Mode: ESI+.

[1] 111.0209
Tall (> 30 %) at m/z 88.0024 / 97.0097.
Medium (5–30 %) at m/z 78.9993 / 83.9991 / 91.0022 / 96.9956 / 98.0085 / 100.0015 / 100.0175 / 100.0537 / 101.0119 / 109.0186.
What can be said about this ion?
No confident match or formula. tR 11.7 min.

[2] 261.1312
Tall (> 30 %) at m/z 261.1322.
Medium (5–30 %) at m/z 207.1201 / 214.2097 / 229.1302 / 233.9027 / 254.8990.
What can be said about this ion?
No annotation. tR 12.3 min.

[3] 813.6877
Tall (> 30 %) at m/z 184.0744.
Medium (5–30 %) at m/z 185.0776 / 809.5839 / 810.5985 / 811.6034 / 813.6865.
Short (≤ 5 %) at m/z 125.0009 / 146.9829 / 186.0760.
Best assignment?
Ion C47H94N2O6P+, likely [M+H]+ of C47H93N2O6P; structure open. (p = 0.94). tR 11.5 min.
Annotated peaks: 184.0744 C12H10NO+; 813.6865 precursor

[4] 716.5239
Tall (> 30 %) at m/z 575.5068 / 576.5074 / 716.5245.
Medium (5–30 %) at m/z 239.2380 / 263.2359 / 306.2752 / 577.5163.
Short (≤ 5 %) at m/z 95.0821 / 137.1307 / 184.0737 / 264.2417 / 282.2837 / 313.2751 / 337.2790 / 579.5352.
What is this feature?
Fragments are those of a phosphatidylethanolamine. Mass fits PE 34:2, C39H74NO8P, as [M+H]+. tR 11.6 min.
Annotated peaks: 263.2359 C18H31O+; 577.5163 C37H69O4+ (C2H6NO4P lost); 716.5245 precursor

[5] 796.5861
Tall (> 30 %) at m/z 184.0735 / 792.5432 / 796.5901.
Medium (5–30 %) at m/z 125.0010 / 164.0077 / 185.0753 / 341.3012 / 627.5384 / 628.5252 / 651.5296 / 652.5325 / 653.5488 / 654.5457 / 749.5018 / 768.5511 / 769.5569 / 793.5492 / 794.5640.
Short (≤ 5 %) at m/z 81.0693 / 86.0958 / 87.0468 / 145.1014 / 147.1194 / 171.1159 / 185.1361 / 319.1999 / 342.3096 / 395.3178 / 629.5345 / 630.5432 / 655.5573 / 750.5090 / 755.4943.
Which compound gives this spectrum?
The ion is C45H83NO8P+. (p = 1.00). tR 13.1 min.
Annotated peaks: 184.0735 C5H15NO4P+; 341.3012 C21H41O3+; 628.5252 C40H70NO4+ (C5H13O4P lost); 768.5511 C43H79NO8P+ (C2H4 lost); 796.5901 precursor

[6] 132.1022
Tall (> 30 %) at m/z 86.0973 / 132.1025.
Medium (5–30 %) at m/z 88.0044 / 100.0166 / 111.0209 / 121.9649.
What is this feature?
Ion C6H14NO2+, likely [M+H]+ of C6H13NO2; structure open. (p = 0.96). tR 11.9 min.
Chance of each structure for C6H13NO2 [M+H]+: Isoleucine, CCC(C)C(N)C(=O)O (30%); Leucine, CC(C)CC(N)C(=O)O (5%); other (65%)
Annotated peaks: 86.0973 C5H12N+ (CH2O2 lost); 132.1025 precursor

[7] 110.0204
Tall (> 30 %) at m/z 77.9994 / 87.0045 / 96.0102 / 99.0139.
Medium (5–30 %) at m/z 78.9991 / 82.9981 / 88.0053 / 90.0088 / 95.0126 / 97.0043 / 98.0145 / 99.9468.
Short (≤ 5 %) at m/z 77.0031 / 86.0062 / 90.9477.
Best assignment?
No confident match or formula. tR 13.5 min.

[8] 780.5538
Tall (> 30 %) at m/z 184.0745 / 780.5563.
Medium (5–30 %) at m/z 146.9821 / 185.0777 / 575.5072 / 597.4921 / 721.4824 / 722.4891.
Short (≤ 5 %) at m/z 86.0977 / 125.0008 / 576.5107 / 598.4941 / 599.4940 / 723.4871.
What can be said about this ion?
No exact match. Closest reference: PC 36:1 ([M+Na]+ 810.5983), shifted by -30.0470 (-C2H6). So [M+Na]+ of C42H80NO8P. The link is tentative. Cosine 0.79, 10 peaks. tR 12.8 min.
Annotated peaks: 146.9821 C2H5NaO4P+; 184.0745 C12H10NO+; 780.5563 precursor

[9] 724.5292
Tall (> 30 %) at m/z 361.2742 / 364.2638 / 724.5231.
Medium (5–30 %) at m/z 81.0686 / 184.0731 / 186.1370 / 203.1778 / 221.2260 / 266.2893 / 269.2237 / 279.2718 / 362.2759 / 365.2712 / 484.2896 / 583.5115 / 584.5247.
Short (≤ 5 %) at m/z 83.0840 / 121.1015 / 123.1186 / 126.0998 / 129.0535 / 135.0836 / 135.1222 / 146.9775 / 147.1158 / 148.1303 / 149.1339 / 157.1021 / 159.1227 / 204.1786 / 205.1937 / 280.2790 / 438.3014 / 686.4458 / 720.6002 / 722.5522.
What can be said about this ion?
The ion is C41H75NO7P+. Likely class: Glycerophospholipids. (p = 0.98). tR 11.9 min.
Annotated peaks: 81.0686 C6H9+; 129.0535 C6H9O3+; 184.0731 C5H15NO4P+; 203.1778 C15H23+; 221.2260 C16H29+; 269.2237 C20H29+; 361.2742 C23H37O3+; 364.2638 C25H34NO+; 724.5231 precursor

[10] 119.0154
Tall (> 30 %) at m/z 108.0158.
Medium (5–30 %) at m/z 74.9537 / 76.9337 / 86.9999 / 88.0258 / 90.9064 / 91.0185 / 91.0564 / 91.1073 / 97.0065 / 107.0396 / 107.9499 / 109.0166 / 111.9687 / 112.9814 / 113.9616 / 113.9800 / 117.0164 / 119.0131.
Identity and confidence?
Unknown. tR 13.7 min.

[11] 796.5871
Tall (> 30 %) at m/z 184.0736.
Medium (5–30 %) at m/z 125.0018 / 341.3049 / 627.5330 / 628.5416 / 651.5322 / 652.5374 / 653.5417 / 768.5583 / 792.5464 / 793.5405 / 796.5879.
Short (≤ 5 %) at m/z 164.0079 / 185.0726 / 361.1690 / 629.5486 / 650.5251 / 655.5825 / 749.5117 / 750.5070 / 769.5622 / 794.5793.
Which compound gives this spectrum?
The ion is C45H83NO8P+. (p = 0.96). tR 13.0 min.
Annotated peaks: 184.0736 C5H15NO4P+; 341.3049 C21H41O3+; 627.5330 C41H71O4+ (C4H12NO4P lost); 796.5879 precursor

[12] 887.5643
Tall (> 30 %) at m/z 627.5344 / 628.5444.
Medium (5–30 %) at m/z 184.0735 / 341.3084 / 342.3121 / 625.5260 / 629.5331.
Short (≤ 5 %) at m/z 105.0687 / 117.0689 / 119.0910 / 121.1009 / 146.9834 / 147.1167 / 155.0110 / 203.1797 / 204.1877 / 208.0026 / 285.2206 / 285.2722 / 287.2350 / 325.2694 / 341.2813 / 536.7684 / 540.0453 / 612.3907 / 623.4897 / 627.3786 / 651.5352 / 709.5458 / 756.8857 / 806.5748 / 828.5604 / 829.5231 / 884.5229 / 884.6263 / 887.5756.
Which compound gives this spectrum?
Ion C47H84O13P+, likely [M+H]+ of C47H83O13P; structure open. (p = 0.93). tR 11.7 min.
Annotated peaks: 117.0689 C9H9+; 625.5260 C38H74O4P+; 627.5344 C41H71O4+; 628.5444 C41H72O4+•; 629.5331 C37H73O7+

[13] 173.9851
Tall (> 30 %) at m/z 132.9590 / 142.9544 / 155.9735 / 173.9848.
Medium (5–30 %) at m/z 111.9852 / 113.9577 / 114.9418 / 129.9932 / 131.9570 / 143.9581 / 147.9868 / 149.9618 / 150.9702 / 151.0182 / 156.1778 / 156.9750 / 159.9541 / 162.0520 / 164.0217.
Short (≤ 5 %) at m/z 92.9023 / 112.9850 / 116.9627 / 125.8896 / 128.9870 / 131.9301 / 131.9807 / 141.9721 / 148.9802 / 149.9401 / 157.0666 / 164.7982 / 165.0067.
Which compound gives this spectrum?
The ion is C5H4NO4S+. (p = 0.91). tR 14.4 min.
Annotated peaks: 111.9852 C4H2NOS+ (CH2O3 lost); 116.9627 C3HO3S+ (C2H3NO lost); 132.9590 C3HO4S+ (C2H3N lost); 173.9848 precursor

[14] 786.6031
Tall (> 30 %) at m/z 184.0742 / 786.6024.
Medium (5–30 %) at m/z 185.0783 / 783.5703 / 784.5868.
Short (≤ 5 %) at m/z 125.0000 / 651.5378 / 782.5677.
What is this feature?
PC 36:2, C44H84NO8P, [M+H]+; phosphatidylcholine by its class-specific fragments. tR 12.8 min.
Annotated peaks: 184.0742 C12H10NO+; 786.6024 precursor

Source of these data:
Instrument: maXis
Run type: blank
Data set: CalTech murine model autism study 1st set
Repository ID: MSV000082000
